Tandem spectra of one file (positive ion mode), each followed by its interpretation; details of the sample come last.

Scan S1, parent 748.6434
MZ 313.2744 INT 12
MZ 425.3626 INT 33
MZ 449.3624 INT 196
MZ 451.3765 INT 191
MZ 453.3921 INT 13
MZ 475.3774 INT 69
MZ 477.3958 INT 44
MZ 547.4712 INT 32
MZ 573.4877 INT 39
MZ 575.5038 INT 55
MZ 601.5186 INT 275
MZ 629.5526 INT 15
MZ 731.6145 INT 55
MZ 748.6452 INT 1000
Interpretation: [M+NH4]+ of TG 43:3, C46H82O6 (rule-based lipid annotation). Observed at 9.2 min.
Assigned peaks: m/z 313.2744 C19H37O3+; m/z 425.3626 C26H49O4+; m/z 449.3624 C28H49O4+; m/z 451.3765 C28H51O4+; m/z 453.3921 C28H53O4+; m/z 475.3774 C30H51O4+; m/z 477.3958 C30H53O4+; m/z 547.4712 C35H63O4+; m/z 573.4877 C37H65O4+; m/z 575.5038 C37H67O4+; m/z 601.5186 C39H69O4+; m/z 629.5526 C41H73O4+; m/z 731.6145 C46H83O6+; m/z 748.6452 C46H86NO6+ (precursor)

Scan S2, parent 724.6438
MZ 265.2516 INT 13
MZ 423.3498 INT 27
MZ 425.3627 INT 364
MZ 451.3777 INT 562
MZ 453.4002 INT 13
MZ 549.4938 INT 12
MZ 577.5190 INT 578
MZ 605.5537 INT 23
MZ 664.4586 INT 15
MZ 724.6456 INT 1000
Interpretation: [M+NH4]+ of TG 41:1, C44H82O6 (rule-based lipid annotation). Observed at 9.4 min.
Assigned peaks: m/z 423.3498 C26H47O4+; m/z 425.3627 C26H49O4+; m/z 451.3777 C28H51O4+; m/z 577.5190 C37H69O4+; m/z 724.6456 C44H86NO6+ (precursor)

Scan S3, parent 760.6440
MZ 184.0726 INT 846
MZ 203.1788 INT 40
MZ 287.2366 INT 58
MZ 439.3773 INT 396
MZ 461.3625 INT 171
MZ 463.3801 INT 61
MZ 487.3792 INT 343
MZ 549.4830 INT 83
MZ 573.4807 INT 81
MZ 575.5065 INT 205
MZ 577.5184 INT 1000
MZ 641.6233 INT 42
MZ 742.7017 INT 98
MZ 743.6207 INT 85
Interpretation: Level 3: TG 44:4 | C47H82O6 | [M+NH4]+. Observed at 9.3 min.
Assigned peaks: m/z 203.1788 C15H23+; m/z 287.2366 C20H31O+; m/z 439.3773 C27H51O4+; m/z 461.3625 C29H49O4+; m/z 463.3801 C29H51O4+; m/z 487.3792 C31H51O4+; m/z 575.5065 C37H67O4+; m/z 577.5184 C37H69O4+; m/z 641.6233 C44H81O2+; m/z 743.6207 C47H83O6+

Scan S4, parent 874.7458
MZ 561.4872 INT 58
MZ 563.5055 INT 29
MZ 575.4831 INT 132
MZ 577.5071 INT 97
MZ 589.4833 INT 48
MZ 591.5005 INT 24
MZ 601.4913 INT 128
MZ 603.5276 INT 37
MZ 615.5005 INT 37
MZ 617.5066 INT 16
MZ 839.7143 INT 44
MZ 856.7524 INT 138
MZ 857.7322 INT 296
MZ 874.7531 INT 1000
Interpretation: Not annotated. Observed at 9.3 min.

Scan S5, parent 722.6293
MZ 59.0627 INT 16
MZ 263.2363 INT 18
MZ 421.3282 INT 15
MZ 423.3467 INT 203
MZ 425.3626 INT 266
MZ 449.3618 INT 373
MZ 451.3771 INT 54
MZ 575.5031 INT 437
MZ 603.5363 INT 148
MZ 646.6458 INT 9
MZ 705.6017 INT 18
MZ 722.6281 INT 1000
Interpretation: Lipid: TG 41:2 (C44H80O6, [M+NH4]+). Only the total of carbons and double bonds is known. Observed at 9.1 min.
Assigned peaks: m/z 263.2363 C18H31O+; m/z 423.3467 C26H47O4+; m/z 425.3626 C26H49O4+; m/z 449.3618 C28H49O4+; m/z 451.3771 C28H51O4+; m/z 575.5031 C37H67O4+; m/z 603.5363 C39H71O4+; m/z 705.6017 C44H81O6+; m/z 722.6281 C44H84NO6+ (precursor)

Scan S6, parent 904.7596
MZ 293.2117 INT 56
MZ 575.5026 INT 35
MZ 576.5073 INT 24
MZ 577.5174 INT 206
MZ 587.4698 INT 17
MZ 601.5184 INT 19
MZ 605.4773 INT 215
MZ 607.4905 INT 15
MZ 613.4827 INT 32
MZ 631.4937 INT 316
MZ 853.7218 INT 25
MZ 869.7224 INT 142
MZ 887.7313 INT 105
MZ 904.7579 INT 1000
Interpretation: Ion formula probably C55H102NO8+. Observed at 9.1 min.
Assigned peaks: m/z 293.2117 C18H29O3+; m/z 575.5026 C37H67O4+; m/z 577.5174 C37H69O4+; m/z 587.4698 C37H63O5+; m/z 601.5184 C39H69O4+; m/z 605.4773 C37H65O6+; m/z 607.4905 C37H67O6+; m/z 631.4937 C39H67O6+; m/z 869.7224 C55H97O7+; m/z 887.7313 C55H99O8+; m/z 904.7579 C55H102NO8+ (precursor)

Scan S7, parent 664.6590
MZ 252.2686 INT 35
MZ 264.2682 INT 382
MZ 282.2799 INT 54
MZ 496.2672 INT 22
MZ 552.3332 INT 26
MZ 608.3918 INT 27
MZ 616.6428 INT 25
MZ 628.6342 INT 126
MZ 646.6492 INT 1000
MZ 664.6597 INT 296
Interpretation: Cer 18:1;O2/25:0, C43H85NO3, [M+H]+; ceramide by its class-specific fragments. Observed at 9.1 min.
Assigned peaks: m/z 264.2682 C18H34N+; m/z 282.2799 C18H36NO+; m/z 646.6492 C43H84NO2+; m/z 664.6597 C43H86NO3+ (precursor)

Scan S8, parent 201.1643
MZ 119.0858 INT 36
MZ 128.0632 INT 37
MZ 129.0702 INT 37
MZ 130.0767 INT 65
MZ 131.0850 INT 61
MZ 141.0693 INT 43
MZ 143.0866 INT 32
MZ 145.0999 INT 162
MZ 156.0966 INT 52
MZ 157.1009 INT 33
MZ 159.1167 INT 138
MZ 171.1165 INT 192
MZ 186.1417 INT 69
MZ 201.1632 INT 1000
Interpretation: The ion is C15H21+. Observed at 9.1 min.
Assigned peaks: m/z 119.0858 C9H11+; m/z 129.0702 C10H9+; m/z 131.0850 C10H11+; m/z 143.0866 C11H11+; m/z 157.1009 C12H13+; m/z 159.1167 C12H15+; m/z 171.1165 C13H15+; m/z 201.1632 C15H21+ (precursor)

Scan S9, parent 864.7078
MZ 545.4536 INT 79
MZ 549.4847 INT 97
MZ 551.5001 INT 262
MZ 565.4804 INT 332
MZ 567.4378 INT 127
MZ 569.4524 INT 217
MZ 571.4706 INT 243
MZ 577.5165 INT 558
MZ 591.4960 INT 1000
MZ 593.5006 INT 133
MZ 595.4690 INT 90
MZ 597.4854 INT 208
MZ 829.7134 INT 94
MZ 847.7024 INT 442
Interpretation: The ion is C55H94NO6+. Observed at 9.4 min.
Assigned peaks: m/z 545.4536 C35H61O4+; m/z 549.4847 C35H65O4+; m/z 565.4804 C35H65O5+; m/z 567.4378 C37H59O4+; m/z 571.4706 C37H63O4+; m/z 577.5165 C37H69O4+; m/z 591.4960 C37H67O5+; m/z 595.4690 C39H63O4+; m/z 597.4854 C39H65O4+; m/z 847.7024 C55H93NO5+•

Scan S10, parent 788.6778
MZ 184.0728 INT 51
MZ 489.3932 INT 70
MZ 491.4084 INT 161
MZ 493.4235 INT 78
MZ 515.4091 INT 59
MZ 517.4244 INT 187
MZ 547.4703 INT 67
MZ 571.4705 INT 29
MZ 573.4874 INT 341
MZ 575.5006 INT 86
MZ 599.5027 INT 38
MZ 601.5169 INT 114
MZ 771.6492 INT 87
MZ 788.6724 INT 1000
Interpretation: [M+NH4]+ of TG 46:4, C49H86O6 (rule-based lipid annotation). Observed at 9.4 min.
Assigned peaks: m/z 489.3932 C31H53O4+; m/z 491.4084 C31H55O4+; m/z 493.4235 C31H57O4+; m/z 515.4091 C33H55O4+; m/z 517.4244 C33H57O4+; m/z 547.4703 C35H63O4+; m/z 571.4705 C37H63O4+; m/z 573.4874 C37H65O4+; m/z 575.5006 C37H67O4+; m/z 599.5027 C39H67O4+; m/z 601.5169 C39H69O4+; m/z 771.6492 C49H87O6+; m/z 788.6724 C49H90NO6+ (precursor)

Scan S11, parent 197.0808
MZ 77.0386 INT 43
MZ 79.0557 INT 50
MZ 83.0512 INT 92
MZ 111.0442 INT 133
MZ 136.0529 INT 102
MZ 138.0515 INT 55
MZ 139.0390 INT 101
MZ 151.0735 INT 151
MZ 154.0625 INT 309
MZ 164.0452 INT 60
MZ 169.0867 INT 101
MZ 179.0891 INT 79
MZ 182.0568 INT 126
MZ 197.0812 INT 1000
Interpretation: Likely formula C10H12O4 ([M+H]+, ion C10H13O4+). Observed at 9.5 min.
Candidates for C10H12O4 [M+H]+, with the chance of each: 2,6-dimethoxy-3,5-dimethylcyclohexa-2,5-diene-1,4-dione, COC1=C(C)C(=O)C(C)=C(OC)C1=O (0.06); 4,5-dimethoxy-3,6-dimethylcyclohexa-3,5-diene-1,2-dione, COC1=C(C)C(=O)C(=O)C(C)=C1OC (0.04); something else (0.90)
Assigned peaks: m/z 77.0386 C6H5+; m/z 111.0442 C6H7O2+; m/z 136.0529 C8H8O2+•; m/z 139.0390 C7H7O3+; m/z 154.0625 C8H10O3+•; m/z 169.0867 C9H13O3+; m/z 182.0568 C9H10O4+•; m/z 197.0812 C10H13O4+ (precursor)

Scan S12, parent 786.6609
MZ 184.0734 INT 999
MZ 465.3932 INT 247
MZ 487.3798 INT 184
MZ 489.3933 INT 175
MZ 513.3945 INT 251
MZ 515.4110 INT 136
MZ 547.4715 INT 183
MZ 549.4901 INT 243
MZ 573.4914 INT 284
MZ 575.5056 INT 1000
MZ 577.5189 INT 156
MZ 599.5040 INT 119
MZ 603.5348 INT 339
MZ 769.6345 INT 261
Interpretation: [M+NH4]+ of TG 46:5, C49H84O6 (rule-based lipid annotation). Observed at 9.3 min.
Assigned peaks: m/z 465.3932 C29H53O4+; m/z 487.3798 C31H51O4+; m/z 489.3933 C31H53O4+; m/z 513.3945 C33H53O4+; m/z 515.4110 C33H55O4+; m/z 547.4715 C35H63O4+; m/z 549.4901 C35H65O4+; m/z 573.4914 C37H65O4+; m/z 575.5056 C37H67O4+; m/z 577.5189 C37H69O4+; m/z 599.5040 C39H67O4+; m/z 603.5348 C39H71O4+; m/z 769.6345 C49H85O6+

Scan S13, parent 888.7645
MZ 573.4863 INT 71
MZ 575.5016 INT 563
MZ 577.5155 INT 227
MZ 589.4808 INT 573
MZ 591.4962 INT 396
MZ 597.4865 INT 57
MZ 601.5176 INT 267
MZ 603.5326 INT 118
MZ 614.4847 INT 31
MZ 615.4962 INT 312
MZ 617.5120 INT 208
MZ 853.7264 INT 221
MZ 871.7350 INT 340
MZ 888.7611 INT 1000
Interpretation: C55H98O7, [M+NH4]+: TG 52:4;O or an isomer (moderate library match). Only the total of carbons and double bonds is known. Observed at 9.3 min.
Assigned peaks: m/z 575.5016 C37H67O4+; m/z 589.4808 C37H65O5+; m/z 591.4962 C37H67O5+; m/z 601.5176 C39H69O4+; m/z 615.4962 C39H67O5+; m/z 888.7611 C55H102NO7+ (precursor)

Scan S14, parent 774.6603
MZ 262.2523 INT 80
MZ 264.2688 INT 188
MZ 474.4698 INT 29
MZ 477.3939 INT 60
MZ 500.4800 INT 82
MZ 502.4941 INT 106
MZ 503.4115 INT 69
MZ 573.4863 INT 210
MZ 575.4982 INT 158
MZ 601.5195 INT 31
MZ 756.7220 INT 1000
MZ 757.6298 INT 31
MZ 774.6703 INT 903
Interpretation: Lipid: TG 45:4 (C48H84O6, [M+NH4]+). Observed at 9.3 min.
Assigned peaks: m/z 262.2523 C18H32N+; m/z 264.2688 C18H34N+; m/z 477.3939 C30H53O4+; m/z 503.4115 C32H55O4+; m/z 573.4863 C37H65O4+; m/z 774.6703 C48H88NO6+ (precursor)

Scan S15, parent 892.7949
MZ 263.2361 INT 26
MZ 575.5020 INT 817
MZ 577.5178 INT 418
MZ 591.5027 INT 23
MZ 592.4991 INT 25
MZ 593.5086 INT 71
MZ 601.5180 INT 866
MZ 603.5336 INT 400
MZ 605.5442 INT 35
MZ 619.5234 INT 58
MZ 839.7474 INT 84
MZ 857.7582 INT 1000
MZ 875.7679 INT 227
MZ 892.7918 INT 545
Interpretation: Likely formula C55H102O7 ([M+NH4]+, ion C55H106NO7+). Observed at 9.3 min.
Assigned peaks: m/z 575.5020 C37H67O4+; m/z 577.5178 C37H69O4+; m/z 603.5336 C39H71O4+; m/z 839.7474 C55H99O5+; m/z 857.7582 C55H101O6+; m/z 875.7679 C55H103O7+; m/z 892.7918 C55H106NO7+ (precursor)

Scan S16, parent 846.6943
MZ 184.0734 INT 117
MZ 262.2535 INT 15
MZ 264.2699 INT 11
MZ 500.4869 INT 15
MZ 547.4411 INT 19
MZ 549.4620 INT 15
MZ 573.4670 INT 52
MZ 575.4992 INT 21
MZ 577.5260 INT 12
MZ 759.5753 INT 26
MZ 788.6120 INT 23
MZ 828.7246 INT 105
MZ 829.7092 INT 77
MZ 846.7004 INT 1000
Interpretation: Fragments are those of a phosphatidylcholine. Mass fits PC 40:0, C48H96NO8P, as [M+H]+. Observed at 9.1 min.
Assigned peaks: m/z 184.0734 C5H15NO4P+; m/z 262.2535 C18H32N+; m/z 264.2699 C18H34N+; m/z 549.4620 C31H66O5P+; m/z 573.4670 C33H66O5P+; m/z 788.6120 C44H87NO8P+; m/z 846.7004 C48H97NO8P+ (precursor)

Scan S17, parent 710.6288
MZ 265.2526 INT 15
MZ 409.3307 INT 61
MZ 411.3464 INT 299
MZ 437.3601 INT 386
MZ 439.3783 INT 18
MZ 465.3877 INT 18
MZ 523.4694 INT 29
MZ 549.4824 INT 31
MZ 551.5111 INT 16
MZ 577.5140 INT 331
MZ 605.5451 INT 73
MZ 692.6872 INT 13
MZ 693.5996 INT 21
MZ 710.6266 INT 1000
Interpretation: [M+NH4]+ of TG 40:1, C43H80O6 (rule-based lipid annotation). Observed at 9.2 min.
Assigned peaks: m/z 409.3307 C25H45O4+; m/z 411.3464 C25H47O4+; m/z 437.3601 C27H49O4+; m/z 439.3783 C27H51O4+; m/z 523.4694 C33H63O4+; m/z 693.5996 C43H81O6+; m/z 710.6266 C43H84NO6+ (precursor)

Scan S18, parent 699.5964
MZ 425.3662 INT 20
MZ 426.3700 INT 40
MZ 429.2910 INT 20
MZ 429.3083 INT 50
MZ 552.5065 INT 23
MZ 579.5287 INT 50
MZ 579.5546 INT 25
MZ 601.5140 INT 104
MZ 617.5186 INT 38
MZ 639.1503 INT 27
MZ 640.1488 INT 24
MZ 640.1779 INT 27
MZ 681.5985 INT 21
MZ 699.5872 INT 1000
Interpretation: No confident match or formula. Observed at 9.4 min.

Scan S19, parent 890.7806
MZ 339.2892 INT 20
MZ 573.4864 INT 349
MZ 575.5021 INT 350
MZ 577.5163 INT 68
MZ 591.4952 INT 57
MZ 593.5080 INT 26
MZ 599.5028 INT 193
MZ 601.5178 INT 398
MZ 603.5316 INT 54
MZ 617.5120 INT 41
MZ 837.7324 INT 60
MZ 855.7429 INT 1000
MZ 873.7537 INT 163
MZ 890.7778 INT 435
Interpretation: Likely formula C55H100O7 ([M+NH4]+, ion C55H104NO7+). Class: Glycerolipids. Observed at 9.1 min.
Assigned peaks: m/z 573.4864 C37H65O4+; m/z 575.5021 C37H67O4+; m/z 577.5163 C37H69O4+; m/z 591.4952 C37H67O5+; m/z 601.5178 C39H69O4+; m/z 603.5316 C39H71O4+; m/z 617.5120 C39H69O5+; m/z 837.7324 C55H97O5+; m/z 855.7429 C55H99O6+; m/z 873.7537 C55H101O7+; m/z 890.7778 C55H104NO7+ (precursor)

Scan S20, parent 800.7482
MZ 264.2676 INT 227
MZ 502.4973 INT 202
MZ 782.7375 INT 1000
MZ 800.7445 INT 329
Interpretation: Likely formula C52H97NO4 ([M+H]+, ion C52H98NO4+). Observed at 9.4 min.
Candidates for C52H97NO4 [M+H]+, with the chance of each: CCCCCC=CCC=CCCCCCCCC(=O)OCC(NC(=O)CCCCCCCCCCCCCCC)C(O)C=CCCCCCCCCCCCCC (in silico) (0.18); something else (0.82)
Assigned peaks: m/z 264.2676 C18H34N+; m/z 502.4973 C34H64NO+; m/z 782.7375 C52H96NO3+; m/z 800.7445 C52H98NO4+ (precursor)

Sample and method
Sample: run type: pooled QC; method: QTOF positive mode
Dataset: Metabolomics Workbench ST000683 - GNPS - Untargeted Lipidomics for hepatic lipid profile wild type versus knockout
